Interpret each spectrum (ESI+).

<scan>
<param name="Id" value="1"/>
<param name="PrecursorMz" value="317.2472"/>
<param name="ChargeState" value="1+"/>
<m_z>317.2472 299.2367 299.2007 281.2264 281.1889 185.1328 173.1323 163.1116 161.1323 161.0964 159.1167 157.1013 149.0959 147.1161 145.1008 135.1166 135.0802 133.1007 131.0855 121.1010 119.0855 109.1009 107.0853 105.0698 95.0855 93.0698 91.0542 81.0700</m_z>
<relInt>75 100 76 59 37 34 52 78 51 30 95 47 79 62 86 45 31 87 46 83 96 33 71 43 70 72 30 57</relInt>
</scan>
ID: The ion is C21H33O2+. Confidence 1.00. It comes off at 292 s.

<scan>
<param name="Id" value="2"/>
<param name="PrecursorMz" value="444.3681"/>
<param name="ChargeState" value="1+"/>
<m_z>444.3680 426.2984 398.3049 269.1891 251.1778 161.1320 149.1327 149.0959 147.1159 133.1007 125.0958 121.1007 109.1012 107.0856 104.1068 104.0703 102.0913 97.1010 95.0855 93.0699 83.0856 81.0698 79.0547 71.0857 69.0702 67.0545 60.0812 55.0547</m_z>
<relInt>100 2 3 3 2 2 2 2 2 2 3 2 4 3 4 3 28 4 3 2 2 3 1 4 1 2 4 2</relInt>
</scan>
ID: Assigned ions: 102.0913 C5H12NO+, 97.1010 C7H13+. Tentative composition C25H50NO5+. Confidence 0.52. It comes off at 293 s.

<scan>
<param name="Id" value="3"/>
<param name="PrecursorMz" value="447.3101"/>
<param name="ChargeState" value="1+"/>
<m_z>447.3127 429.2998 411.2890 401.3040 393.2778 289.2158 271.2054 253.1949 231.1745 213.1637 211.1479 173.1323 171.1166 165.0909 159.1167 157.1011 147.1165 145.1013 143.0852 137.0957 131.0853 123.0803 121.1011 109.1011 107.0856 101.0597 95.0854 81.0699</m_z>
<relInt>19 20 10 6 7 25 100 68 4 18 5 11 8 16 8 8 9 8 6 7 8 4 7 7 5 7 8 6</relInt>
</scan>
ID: Fragments: 289.2158 C19H29O2+, 271.2054 C19H27O+, 253.1949 C19H25+. The ion is C27H43O5+. Class: Steroids and steroid derivatives. Confidence 1.00. It comes off at 294 s.

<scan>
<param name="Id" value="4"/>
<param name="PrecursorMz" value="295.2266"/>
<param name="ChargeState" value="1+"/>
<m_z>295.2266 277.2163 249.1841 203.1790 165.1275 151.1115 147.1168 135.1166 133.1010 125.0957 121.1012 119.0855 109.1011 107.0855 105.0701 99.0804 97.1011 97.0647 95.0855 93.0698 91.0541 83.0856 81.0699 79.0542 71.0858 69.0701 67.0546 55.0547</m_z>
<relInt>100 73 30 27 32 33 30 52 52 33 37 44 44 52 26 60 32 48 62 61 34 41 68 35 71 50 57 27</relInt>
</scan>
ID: The ion is C18H31O3+. Confidence 1.00. It comes off at 291 s.

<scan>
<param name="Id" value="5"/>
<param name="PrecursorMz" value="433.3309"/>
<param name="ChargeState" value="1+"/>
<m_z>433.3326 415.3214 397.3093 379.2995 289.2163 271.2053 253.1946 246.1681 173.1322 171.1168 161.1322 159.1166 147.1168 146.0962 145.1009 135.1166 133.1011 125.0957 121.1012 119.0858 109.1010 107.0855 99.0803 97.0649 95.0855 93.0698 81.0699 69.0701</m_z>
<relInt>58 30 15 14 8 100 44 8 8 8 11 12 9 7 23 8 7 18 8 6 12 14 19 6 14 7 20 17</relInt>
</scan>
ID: The ion is C27H45O4+. Confidence 1.00. It comes off at 291 s.

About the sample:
Source given for the study: environmental samples
Mass spectrometer: Q Exactive
Sample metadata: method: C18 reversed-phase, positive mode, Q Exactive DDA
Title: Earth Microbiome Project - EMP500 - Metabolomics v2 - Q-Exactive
